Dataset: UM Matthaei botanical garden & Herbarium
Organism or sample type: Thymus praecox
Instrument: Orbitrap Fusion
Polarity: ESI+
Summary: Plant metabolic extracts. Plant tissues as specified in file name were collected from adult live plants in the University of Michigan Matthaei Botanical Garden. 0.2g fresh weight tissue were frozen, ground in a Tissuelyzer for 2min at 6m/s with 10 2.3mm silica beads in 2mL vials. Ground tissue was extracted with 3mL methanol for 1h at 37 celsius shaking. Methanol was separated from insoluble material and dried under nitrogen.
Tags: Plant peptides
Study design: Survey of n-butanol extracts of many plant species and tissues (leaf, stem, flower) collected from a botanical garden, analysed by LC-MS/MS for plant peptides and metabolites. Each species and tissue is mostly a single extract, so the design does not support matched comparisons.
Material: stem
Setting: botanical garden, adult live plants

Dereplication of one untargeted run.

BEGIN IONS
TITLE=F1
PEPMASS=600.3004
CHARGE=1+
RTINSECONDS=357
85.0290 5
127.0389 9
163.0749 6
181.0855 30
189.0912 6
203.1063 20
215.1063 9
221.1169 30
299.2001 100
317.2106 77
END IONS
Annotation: Likely formula C29H42O12 ([M+NH4]+, ion C29H46NO12+). Likely class: Prenol lipids.
Peaks: 85.0290: C4H5O2+; 127.0389: C6H7O3+; 163.0749: C10H11O2+; 181.0855: C10H13O3+; 189.0912: C12H13O2+; 203.1063: C13H15O2+; 215.1063: C14H15O2+; 221.1169: C13H17O3+; 299.2001: C20H27O2+; 317.2106: C20H29O3+

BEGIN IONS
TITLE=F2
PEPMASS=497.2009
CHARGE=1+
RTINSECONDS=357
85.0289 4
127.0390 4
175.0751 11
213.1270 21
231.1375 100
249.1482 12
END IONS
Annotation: Ion formula C24H33O11+; adduct and structure open.
Peaks: 85.0289: C4H5O2+; 127.0390: C6H7O3+; 175.0751: C11H11O2+; 213.1270: C15H17O+; 231.1375: C15H19O2+; 249.1482: C15H21O3+

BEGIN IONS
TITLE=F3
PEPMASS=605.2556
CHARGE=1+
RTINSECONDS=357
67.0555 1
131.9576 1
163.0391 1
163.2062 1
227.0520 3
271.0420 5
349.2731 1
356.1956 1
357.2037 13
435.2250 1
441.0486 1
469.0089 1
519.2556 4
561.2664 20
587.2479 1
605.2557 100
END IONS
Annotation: Likely formula C29H42O12 ([M+Na]+, ion C29H42NaO12+).
Peaks: 163.0391: C9H7O3+; 227.0520: C8H12NaO6+; 271.0420: C9H12NaO8+; 349.2731: C22H37O3+; 519.2556: C26H40NaO9+ (loss of C3H2O3); 561.2664: C28H42NaO10+ (loss of CO2); 587.2479: C29H40NaO11+ (loss of H2O); 605.2557: C29H42NaO12+ (precursor)

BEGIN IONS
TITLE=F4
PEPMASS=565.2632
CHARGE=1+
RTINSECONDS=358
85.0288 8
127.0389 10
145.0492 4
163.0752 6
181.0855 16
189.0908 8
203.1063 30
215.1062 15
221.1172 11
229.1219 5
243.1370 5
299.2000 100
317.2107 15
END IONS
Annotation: Likely formula C29H40O11 ([M+H]+, ion C29H41O11+). Likely class: Prenol lipids.
Peaks: 85.0288: C4H5O2+; 127.0389: C6H7O3+; 145.0492: C6H9O4+; 163.0752: C10H11O2+; 181.0855: C10H13O3+; 189.0908: C12H13O2+; 203.1063: C13H15O2+; 215.1062: C14H15O2+; 221.1172: C13H17O3+; 229.1219: C15H17O2+; 243.1370: C16H19O2+; 299.2000: C20H27O2+; 317.2107: C20H29O3+

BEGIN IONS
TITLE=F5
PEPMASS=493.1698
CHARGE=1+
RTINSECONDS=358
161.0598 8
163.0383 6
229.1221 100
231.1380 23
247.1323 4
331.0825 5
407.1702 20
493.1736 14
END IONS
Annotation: Ion formula C24H29O11+; adduct and structure open. Likely class: Prenol lipids.
Peaks: 161.0598: C10H9O2+; 163.0383: C9H7O3+; 229.1221: C15H17O2+; 231.1380: C15H19O2+; 247.1323: C15H19O3+; 331.0825: C17H15O7+ (loss of C7H14O4); 407.1702: C21H27O8+ (loss of C3H2O3); 493.1736: C24H29O11+ (precursor)

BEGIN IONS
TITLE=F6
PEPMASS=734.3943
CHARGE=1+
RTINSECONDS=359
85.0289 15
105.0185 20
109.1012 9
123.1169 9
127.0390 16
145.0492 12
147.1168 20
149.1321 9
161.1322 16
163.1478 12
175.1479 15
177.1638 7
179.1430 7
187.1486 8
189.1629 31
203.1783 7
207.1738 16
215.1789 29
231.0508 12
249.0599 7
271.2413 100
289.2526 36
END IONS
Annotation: Likely formula C35H56O15 ([M+NH4]+, ion C35H60NO15+).
Peaks: 85.0289: C4H5O2+; 105.0185: C3H5O4+; 109.1012: C8H13+; 123.1169: C9H15+; 127.0390: C6H7O3+; 145.0492: C6H9O4+; 147.1168: C11H15+; 149.1321: C11H17+; 161.1322: C12H17+; 163.1478: C12H19+; 175.1479: C13H19+; 177.1638: C13H21+; 179.1430: C12H19O+; 187.1486: C14H19+; 189.1629: C14H21+; 203.1783: C15H23+; 207.1738: C14H23O+; 215.1789: C16H23+; 231.0508: C9H11O7+; 249.0599: C9H13O8+; 271.2413: C20H31+; 289.2526: C20H33O+

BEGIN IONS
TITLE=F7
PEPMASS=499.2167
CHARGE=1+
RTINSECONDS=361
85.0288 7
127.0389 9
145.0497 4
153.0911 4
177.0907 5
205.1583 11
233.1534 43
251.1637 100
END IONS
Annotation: Ion formula C24H35O11+; adduct and structure open.
Peaks: 85.0288: C4H5O2+; 127.0389: C6H7O3+; 145.0497: C6H9O4+; 153.0911: C9H13O2+; 177.0907: C11H13O2+; 205.1583: C14H21O+; 233.1534: C15H21O2+; 251.1637: C15H23O3+

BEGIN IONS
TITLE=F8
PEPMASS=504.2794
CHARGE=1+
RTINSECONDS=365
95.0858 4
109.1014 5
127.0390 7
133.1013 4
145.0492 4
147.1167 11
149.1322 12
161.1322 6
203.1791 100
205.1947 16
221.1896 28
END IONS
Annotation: Likely formula C24H38O10 ([M+NH4]+, ion C24H42NO10+).
Peaks: 95.0858: C7H11+; 109.1014: C8H13+; 127.0390: C6H7O3+; 133.1013: C10H13+; 145.0492: C6H9O4+; 147.1167: C11H15+; 149.1322: C11H17+; 161.1322: C12H17+; 203.1791: C15H23+; 205.1947: C15H25+; 221.1896: C15H25O+

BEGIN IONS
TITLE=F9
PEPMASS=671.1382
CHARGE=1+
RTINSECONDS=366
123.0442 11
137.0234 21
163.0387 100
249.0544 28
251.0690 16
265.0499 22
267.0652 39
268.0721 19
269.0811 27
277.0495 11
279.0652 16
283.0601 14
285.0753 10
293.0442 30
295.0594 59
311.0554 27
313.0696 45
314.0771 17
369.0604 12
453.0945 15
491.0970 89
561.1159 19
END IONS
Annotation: Likely formula C35H26O14 ([M+H]+, ion C35H27O14+).
Peaks: 123.0442: C7H7O2+; 137.0234: C7H5O3+; 163.0387: C9H7O3+; 249.0544: C16H9O3+; 251.0690: C16H11O3+; 265.0499: C16H9O4+; 267.0652: C16H11O4+; 268.0721: C16H12O4+•; 269.0811: C16H13O4+; 277.0495: C17H9O4+; 279.0652: C17H11O4+; 283.0601: C16H11O5+; 285.0753: C16H13O5+; 293.0442: C17H9O5+; 295.0594: C17H11O5+; 311.0554: C17H11O6+; 313.0696: C17H13O6+; 314.0771: C17H14O6+•; 369.0604: C19H13O8+; 453.0945: C27H17O7+; 491.0970: C26H19O10+ (loss of C9H8O4); 561.1159: C33H21O9+ (loss of C2H6O5)

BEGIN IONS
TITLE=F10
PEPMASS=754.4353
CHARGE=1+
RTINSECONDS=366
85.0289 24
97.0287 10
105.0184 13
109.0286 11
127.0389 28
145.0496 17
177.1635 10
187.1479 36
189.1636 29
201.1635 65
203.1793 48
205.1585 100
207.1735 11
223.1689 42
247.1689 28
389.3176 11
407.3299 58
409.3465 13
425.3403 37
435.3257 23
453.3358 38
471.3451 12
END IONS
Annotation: Likely formula C39H60O13 ([M+NH4]+, ion C39H64NO13+). Likely class: Prenol lipids.
Peaks: 85.0289: C4H5O2+; 97.0287: C5H5O2+; 105.0184: C3H5O4+; 109.0286: C6H5O2+; 127.0389: C6H7O3+; 145.0496: C6H9O4+; 177.1635: C13H21+; 187.1479: C14H19+; 189.1636: C14H21+; 201.1635: C15H21+; 203.1793: C15H23+; 205.1585: C14H21O+; 207.1735: C14H23O+; 223.1689: C14H23O2+; 247.1689: C16H23O2+; 407.3299: C29H43O+; 409.3465: C29H45O+; 425.3403: C29H45O2+; 435.3257: C30H43O2+; 453.3358: C30H45O3+; 471.3451: C30H47O4+

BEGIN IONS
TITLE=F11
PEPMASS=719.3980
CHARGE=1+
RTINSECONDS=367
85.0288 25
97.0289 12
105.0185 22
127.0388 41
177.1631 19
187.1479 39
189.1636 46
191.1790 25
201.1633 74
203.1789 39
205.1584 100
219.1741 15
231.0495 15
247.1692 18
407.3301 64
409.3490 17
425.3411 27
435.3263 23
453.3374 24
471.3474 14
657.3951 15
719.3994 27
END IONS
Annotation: Ion formula C39H59O12+; adduct and structure open.
Peaks: 85.0288: C4H5O2+; 97.0289: C5H5O2+; 105.0185: C3H5O4+; 127.0388: C6H7O3+; 177.1631: C13H21+; 187.1479: C14H19+; 189.1636: C14H21+; 191.1790: C14H23+; 201.1633: C15H21+; 203.1789: C15H23+; 205.1584: C14H21O+; 219.1741: C15H23O+; 231.0495: C9H11O7+; 247.1692: C16H23O2+; 407.3301: C29H43O+; 425.3411: C29H45O2+; 435.3263: C30H43O2+; 453.3374: C30H45O3+; 471.3474: C30H47O4+; 719.3994: C39H59O12+ (precursor)

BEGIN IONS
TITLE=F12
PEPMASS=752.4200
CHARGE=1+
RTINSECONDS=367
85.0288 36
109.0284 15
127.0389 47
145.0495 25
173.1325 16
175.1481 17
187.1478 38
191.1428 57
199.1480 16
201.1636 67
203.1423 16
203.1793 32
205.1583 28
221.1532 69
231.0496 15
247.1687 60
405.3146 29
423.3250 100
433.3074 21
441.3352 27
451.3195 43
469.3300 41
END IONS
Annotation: Likely formula C39H58O13 ([M+NH4]+, ion C39H62NO13+).
Peaks: 85.0288: C4H5O2+; 109.0284: C6H5O2+; 127.0389: C6H7O3+; 145.0495: C6H9O4+; 173.1325: C13H17+; 175.1481: C13H19+; 187.1478: C14H19+; 191.1428: C13H19O+; 199.1480: C15H19+; 201.1636: C15H21+; 203.1423: C14H19O+; 203.1793: C15H23+; 205.1583: C14H21O+; 221.1532: C14H21O2+; 231.0496: C9H11O7+; 247.1687: C16H23O2+; 405.3146: C29H41O+; 423.3250: C29H43O2+; 433.3074: C30H41O2+; 441.3352: C29H45O3+; 451.3195: C30H43O3+; 469.3300: C30H45O4+
